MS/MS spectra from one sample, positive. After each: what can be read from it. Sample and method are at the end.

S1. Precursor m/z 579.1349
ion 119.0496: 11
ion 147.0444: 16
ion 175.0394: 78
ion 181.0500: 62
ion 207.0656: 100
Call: Composition C26H27O15+; not identified further. Elutes at 11.2 min.
Peaks: 207.0656 C11H11O4+ | 181.0500 C9H9O4+ | 175.0394 C10H7O3+ | 147.0444 C9H7O2+ | 119.0496 C8H7O+

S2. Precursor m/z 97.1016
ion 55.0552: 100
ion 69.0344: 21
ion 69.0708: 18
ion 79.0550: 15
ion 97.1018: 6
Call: Composition C7H13+; not identified further. Elutes at 11.2 min.
Peaks: 97.1018 C7H13+ (precursor) | 69.0708 C5H9+ (C2H4 lost) | 55.0552 C4H7+ (C3H6 lost)

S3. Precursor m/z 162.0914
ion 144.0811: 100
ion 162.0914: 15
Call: Likely formula C10H11NO ([M+H]+, ion C10H12NO+). Elutes at 11.7 min.
Peaks: 162.0914 C10H12NO+ (precursor) | 144.0811 C10H10N+ (H2O lost)
Structure candidates for C10H11NO [M+H]+, most likely first: Indole-3-ethanol, OCCc1c[nH]c2ccccc12 32% | 2-(2H-isoindol-5-yl)ethanol, OCCc1ccc2c[nH]cc2c1 3% | none of these 65%

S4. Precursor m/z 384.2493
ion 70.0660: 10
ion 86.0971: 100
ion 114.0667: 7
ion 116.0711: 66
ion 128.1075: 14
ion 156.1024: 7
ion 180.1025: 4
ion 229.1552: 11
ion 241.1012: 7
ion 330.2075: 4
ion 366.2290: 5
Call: Likely formula C19H33N3O5 ([M+H]+, ion C19H34N3O5+). Elutes at 11.7 min.
Peaks: 229.1552 C11H21N2O3+ | 180.1025 C10H14NO2+ | 156.1024 C8H14NO2+ | 128.1075 C7H14NO+ | 116.0711 C5H10NO2+ | 114.0667 C4H8N3O+ | 86.0971 C5H12N+ | 70.0660 C4H8N+
Structure candidates for C19H33N3O5 [M+H]+, most likely first: CCC(C)C(NC(C)=O)C(=O)NC(C(=O)N1CCCC1C(=O)O)C(C)CC (in silico) 6% | CCC(C)C(NC(C)=O)C(=O)NC(CC(C)C)C(=O)N1CCCC1C(=O)O (in silico) 5% | none of these 89%

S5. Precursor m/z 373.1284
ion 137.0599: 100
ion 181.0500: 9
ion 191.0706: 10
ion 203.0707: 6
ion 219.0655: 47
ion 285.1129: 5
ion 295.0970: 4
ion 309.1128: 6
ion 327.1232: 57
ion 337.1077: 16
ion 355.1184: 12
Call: Composition C20H21O7+; not identified further. Elutes at 11.4 min.
Peaks: 355.1184 C20H19O6+ (H2O lost) | 337.1077 C20H17O5+ (2 H2O lost) | 327.1232 C19H19O5+ (CH2O2 lost) | 309.1128 C19H17O4+ (CH2O2 + H2O lost) | 295.0970 C18H15O4+ (C2H6O3 lost) | 285.1129 C17H17O4+ (C3H4O3 lost) | 219.0655 C12H11O4+ | 203.0707 C12H11O3+ | 191.0706 C11H11O3+ | 181.0500 C9H9O4+ | 137.0599 C8H9O2+

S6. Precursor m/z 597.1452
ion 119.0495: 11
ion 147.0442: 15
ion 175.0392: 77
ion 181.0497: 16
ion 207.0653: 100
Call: Best ion formula, uncertain: C26H29O16+. Elutes at 11.1 min.
Peaks: 207.0653 C11H11O4+ | 181.0497 C9H9O4+ | 175.0392 C10H7O3+ | 147.0442 C9H7O2+ | 119.0495 C8H7O+

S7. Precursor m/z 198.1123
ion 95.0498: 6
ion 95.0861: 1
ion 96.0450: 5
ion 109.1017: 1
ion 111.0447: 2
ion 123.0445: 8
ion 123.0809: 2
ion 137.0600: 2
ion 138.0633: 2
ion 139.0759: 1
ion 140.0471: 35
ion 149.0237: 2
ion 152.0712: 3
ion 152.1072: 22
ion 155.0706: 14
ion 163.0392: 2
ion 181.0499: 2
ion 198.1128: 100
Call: Composition C10H16NO3+; not identified further. Elutes at 11.2 min.
Peaks: 198.1128 C10H16NO3+ (precursor) | 155.0706 C8H11O3+ (C2H5N lost) | 152.1072 C9H14NO+ (CH2O2 lost) | 152.0712 C8H10NO2+ (C2H6O lost) | 140.0471 C7H8O3+• | 139.0759 C8H11O2+ (C2H5NO lost) | 137.0600 C8H9O2+ (C2H7NO lost) | 123.0809 C8H11O+ (C2H5NO2 lost) | 123.0445 C7H7O2+ (C3H9NO lost) | 111.0447 C6H7O2+ (C4H9NO lost) | 109.1017 C8H13+ (C2H3NO3 lost) | 96.0450 C5H6NO+ | 95.0861 C7H11+ | 95.0498 C6H7O+

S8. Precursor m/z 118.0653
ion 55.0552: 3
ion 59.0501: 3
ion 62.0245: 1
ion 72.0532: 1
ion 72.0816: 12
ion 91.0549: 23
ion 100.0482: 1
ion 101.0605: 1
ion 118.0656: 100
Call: Composition C8H8N+; not identified further. Elutes at 11.7 min.
Peaks: 118.0656 C8H8N+ (precursor) | 91.0549 C7H7+ (HCN lost)

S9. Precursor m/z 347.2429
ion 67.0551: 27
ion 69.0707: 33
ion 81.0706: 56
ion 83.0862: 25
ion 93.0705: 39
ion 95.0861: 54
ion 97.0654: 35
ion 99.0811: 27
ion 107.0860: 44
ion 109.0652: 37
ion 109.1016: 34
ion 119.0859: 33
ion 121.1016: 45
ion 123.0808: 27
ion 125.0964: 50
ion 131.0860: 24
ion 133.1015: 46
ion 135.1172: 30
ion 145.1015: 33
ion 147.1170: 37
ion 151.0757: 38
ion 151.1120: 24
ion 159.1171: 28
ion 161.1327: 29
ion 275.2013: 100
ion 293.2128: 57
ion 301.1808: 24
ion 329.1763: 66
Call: Likely formula C18H34O6 ([M+H]+, ion C18H35O6+). Elutes at 11.2 min.
Peaks: 293.2128 C18H29O3+ (3 H2O lost) | 275.2013 C18H27O2+ (H8O4 lost) | 161.1327 C12H17+ | 159.1171 C12H15+ | 151.1120 C10H15O+ | 151.0757 C9H11O2+ | 147.1170 C11H15+ | 145.1015 C11H13+ | 135.1172 C10H15+ | 133.1015 C10H13+ | 131.0860 C10H11+ | 125.0964 C8H13O+ | 123.0808 C8H11O+ | 121.1016 C9H13+ | 119.0859 C9H11+ | 109.1016 C8H13+ | 109.0652 C7H9O+ | 107.0860 C8H11+ | 99.0811 C6H11O+ | 97.0654 C6H9O+ | 95.0861 C7H11+ | 93.0705 C7H9+ | 83.0862 C6H11+ | 81.0706 C6H9+ | 69.0707 C5H9+ | 67.0551 C5H7+

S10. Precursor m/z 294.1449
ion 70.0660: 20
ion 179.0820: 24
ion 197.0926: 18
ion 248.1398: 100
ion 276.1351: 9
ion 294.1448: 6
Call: Likely formula C14H19N3O4 ([M+H]+, ion C14H20N3O4+). Elutes at 11.4 min.
Peaks: 294.1448 C14H20N3O4+ (precursor) | 276.1351 C14H18N3O3+ (H2O lost) | 248.1398 C13H18N3O2+ (CH2O2 lost) | 197.0926 C9H13N2O3+ (C5H7NO lost) | 179.0820 C9H11N2O2+ | 70.0660 C4H8N+
Structure candidates for C14H19N3O4 [M+H]+, most likely first: CCc1n[nH]c(=O)c(C(=O)N2CCCC2C(=O)O)c1CC (in silico) 11% | none of these 89%

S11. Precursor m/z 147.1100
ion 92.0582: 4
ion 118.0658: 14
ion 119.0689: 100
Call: Unassigned. Elutes at 11.5 min.

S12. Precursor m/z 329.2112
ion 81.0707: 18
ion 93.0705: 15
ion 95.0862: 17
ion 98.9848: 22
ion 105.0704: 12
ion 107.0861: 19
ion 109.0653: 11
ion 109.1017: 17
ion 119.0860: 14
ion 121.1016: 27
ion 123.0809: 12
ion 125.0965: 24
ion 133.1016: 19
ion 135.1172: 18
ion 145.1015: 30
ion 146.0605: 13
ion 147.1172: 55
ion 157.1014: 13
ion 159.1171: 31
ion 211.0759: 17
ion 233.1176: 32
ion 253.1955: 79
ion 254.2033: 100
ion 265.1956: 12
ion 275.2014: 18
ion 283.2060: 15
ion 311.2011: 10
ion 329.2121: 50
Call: Composition C21H29O3+; not identified further. Elutes at 11.5 min.
Peaks: 329.2121 C21H29O3+ (precursor) | 311.2011 C21H27O2+ (H2O lost) | 283.2060 C20H27O+ (CH2O2 lost) | 275.2014 C18H27O2+ (C3H2O lost) | 265.1956 C20H25+ (CH2O2 + H2O lost) | 254.2033 C19H26+• | 253.1955 C19H25+ (C2H4O3 lost) | 233.1176 C14H17O3+ (C7H12 lost) | 159.1171 C12H15+ | 157.1014 C12H13+ | 147.1172 C11H15+ | 145.1015 C11H13+ | 135.1172 C10H15+ | 133.1016 C10H13+ | 125.0965 C8H13O+ | 123.0809 C8H11O+ | 121.1016 C9H13+ | 119.0860 C9H11+ | 109.1017 C8H13+ | 109.0653 C7H9O+ | 107.0861 C8H11+ | 105.0704 C8H9+ | 95.0862 C7H11+ | 93.0705 C7H9+ | 81.0707 C6H9+

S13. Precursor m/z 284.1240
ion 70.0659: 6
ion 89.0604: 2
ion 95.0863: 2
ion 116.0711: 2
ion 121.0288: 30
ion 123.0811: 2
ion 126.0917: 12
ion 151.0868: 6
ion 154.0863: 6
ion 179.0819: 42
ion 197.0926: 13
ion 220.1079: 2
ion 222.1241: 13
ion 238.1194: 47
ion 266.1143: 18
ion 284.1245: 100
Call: Likely formula C12H17N3O5 ([M+H]+, ion C12H18N3O5+). Elutes at 11.1 min.
Peaks: 284.1245 C12H18N3O5+ (precursor) | 266.1143 C12H16N3O4+ (H2O lost) | 238.1194 C11H16N3O3+ (CH2O2 lost) | 222.1241 C11H16N3O2+ (CH2O3 lost) | 197.0926 C9H13N2O3+ (C3H5NO2 lost) | 179.0819 C9H11N2O2+ | 154.0863 C8H12NO2+ | 151.0868 C8H11N2O+ | 126.0917 C7H12NO+ | 123.0811 C8H11O+ | 121.0288 C7H5O2+ | 116.0711 C5H10NO2+ | 95.0863 C7H11+ | 89.0604 C4H9O2+ | 70.0659 C4H8N+

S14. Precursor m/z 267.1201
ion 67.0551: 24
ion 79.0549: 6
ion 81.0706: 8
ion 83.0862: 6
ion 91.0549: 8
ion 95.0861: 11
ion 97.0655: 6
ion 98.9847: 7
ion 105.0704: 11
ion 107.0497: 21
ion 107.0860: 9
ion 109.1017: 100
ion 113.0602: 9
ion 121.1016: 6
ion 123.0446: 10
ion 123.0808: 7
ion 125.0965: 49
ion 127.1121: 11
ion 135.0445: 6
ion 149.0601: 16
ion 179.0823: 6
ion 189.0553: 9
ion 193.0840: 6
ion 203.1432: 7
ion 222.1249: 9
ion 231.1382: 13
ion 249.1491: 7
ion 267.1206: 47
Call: Composition C12H20NaO5+; not identified further. Another ion of the same compound would help confirm this. Elutes at 11.7 min.
Peaks: 267.1206 C12H20NaO5+ (precursor) | 193.0840 C9H14NaO3+ (C3H6O2 lost) | 149.0601 C9H9O2+ | 135.0445 C8H7O2+ | 127.1121 C8H15O+ | 125.0965 C8H13O+ | 123.0808 C8H11O+ | 123.0446 C7H7O2+ | 121.1016 C9H13+ | 113.0602 C6H9O2+ | 109.1017 C8H13+ | 107.0860 C8H11+ | 107.0497 C7H7O+ | 105.0704 C8H9+ | 97.0655 C6H9O+ | 95.0861 C7H11+ | 91.0549 C7H7+ | 83.0862 C6H11+ | 81.0706 C6H9+ | 79.0549 C6H7+ | 67.0551 C5H7+

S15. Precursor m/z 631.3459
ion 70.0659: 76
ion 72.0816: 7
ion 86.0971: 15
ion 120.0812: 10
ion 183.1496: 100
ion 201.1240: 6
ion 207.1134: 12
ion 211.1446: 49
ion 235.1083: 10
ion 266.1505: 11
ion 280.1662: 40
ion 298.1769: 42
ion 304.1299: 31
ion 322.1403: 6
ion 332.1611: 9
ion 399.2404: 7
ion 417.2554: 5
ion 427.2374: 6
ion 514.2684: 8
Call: Likely formula C31H46N6O8 ([M+H]+, ion C31H47N6O8+). Likely class: Carboxylic acids and derivatives. Elutes at 11.8 min.
Peaks: 514.2684 C26H36N5O6+ | 417.2554 C27H33N2O2+ | 332.1611 C17H22N3O4+ | 322.1403 C15H20N3O5+ | 304.1299 C15H18N3O4+ | 298.1769 C14H24N3O4+ | 280.1662 C14H22N3O3+ | 266.1505 C13H20N3O3+ | 235.1083 C12H15N2O3+ | 211.1446 C11H19N2O2+ | 207.1134 C11H15N2O2+ | 201.1240 C9H17N2O3+ | 183.1496 C10H19N2O+ | 120.0812 C8H10N+ | 86.0971 C5H12N+ | 72.0816 C4H10N+ | 70.0659 C4H8N+

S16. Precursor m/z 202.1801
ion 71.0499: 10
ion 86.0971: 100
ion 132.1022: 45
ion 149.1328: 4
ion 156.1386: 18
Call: Likely formula C11H23NO2 ([M+H]+, ion C11H24NO2+). Elutes at 11.7 min.
Peaks: 156.1386 C9H18NO+ (C2H6O lost) | 149.1328 C11H17+ (2 H2O + NH3 lost) | 132.1022 C6H14NO2+ (C5H10 lost) | 86.0971 C5H12N+ | 71.0499 C4H7O+

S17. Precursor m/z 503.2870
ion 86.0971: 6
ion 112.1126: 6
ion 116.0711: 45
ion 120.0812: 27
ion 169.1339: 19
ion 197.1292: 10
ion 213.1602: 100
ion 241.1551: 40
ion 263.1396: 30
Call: Composition C26H39N4O6+; not identified further. Elutes at 11.2 min.
Peaks: 263.1396 C14H19N2O3+ | 241.1551 C12H21N2O3+ | 213.1602 C11H21N2O2+ | 197.1292 C10H17N2O2+ | 169.1339 C9H17N2O+ | 120.0812 C8H10N+ | 116.0711 C5H10NO2+ | 112.1126 C7H14N+ | 86.0971 C5H12N+

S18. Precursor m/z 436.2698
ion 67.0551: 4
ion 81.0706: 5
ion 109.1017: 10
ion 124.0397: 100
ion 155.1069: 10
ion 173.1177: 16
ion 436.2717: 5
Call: Best ion formula, uncertain: C24H38NO6+. Another ion of the same compound would help confirm this. Elutes at 11.8 min.
Peaks: 436.2717 C24H38NO6+ (precursor) | 173.1177 C9H17O3+ | 155.1069 C9H15O2+ | 124.0397 C6H6NO2+ | 109.1017 C8H13+ | 81.0706 C6H9+ | 67.0551 C5H7+

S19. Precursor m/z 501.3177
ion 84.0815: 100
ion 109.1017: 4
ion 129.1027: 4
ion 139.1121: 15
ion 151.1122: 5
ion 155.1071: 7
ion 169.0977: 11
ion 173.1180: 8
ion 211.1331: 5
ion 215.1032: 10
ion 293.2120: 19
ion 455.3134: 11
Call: Level 4: C25H44N2O8 | [M+H]+. Elutes at 11.6 min.
Peaks: 455.3134 C24H43N2O6+ (CH2O2 lost) | 293.2120 C18H29O3+ | 215.1032 C9H15N2O4+ | 211.1331 C12H19O3+ | 173.1180 C9H17O3+ | 169.0977 C8H13N2O2+ | 155.1071 C9H15O2+ | 151.1122 C10H15O+ | 139.1121 C9H15O+ | 129.1027 C6H13N2O+ | 109.1017 C8H13+ | 84.0815 C5H10N+

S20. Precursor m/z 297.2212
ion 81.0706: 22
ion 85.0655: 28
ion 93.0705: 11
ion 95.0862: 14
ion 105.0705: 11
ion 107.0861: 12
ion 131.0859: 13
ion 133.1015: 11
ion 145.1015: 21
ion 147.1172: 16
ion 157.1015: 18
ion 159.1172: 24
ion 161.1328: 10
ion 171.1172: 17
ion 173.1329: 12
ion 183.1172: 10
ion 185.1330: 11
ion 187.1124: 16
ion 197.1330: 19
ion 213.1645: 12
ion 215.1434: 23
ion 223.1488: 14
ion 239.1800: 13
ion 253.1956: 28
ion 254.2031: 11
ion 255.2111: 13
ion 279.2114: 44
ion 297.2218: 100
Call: Composition C21H29O+; not identified further. Elutes at 11.4 min.
Peaks: 297.2218 C21H29O+ (precursor) | 279.2114 C21H27+ (H2O lost) | 255.2111 C19H27+ (C2H2O lost) | 254.2031 C19H26+• | 253.1956 C19H25+ (C2H4O lost) | 239.1800 C18H23+ (C3H6O lost) | 223.1488 C17H19+ (C4H10O lost) | 215.1434 C15H19O+ (C6H10 lost) | 213.1645 C16H21+ (C5H8O lost) | 197.1330 C15H17+ | 187.1124 C13H15O+ | 185.1330 C14H17+ | 183.1172 C14H15+ | 173.1329 C13H17+ | 171.1172 C13H15+ | 161.1328 C12H17+ | 159.1172 C12H15+ | 157.1015 C12H13+ | 147.1172 C11H15+ | 145.1015 C11H13+ | 133.1015 C10H13+ | 131.0859 C10H11+ | 107.0861 C8H11+ | 105.0705 C8H9+ | 95.0862 C7H11+ | 93.0705 C7H9+ | 85.0655 C5H9O+ | 81.0706 C6H9+

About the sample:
Organism: Mus musculus
MS platform: Q-Exactive
Study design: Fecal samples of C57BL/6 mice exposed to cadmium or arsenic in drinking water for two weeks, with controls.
Time: 2 weeks exposure
Strain: C57BL/6
Material: feces
Method: nanoLC Q-Exactive positive DDA
Medium: drinking water
Study: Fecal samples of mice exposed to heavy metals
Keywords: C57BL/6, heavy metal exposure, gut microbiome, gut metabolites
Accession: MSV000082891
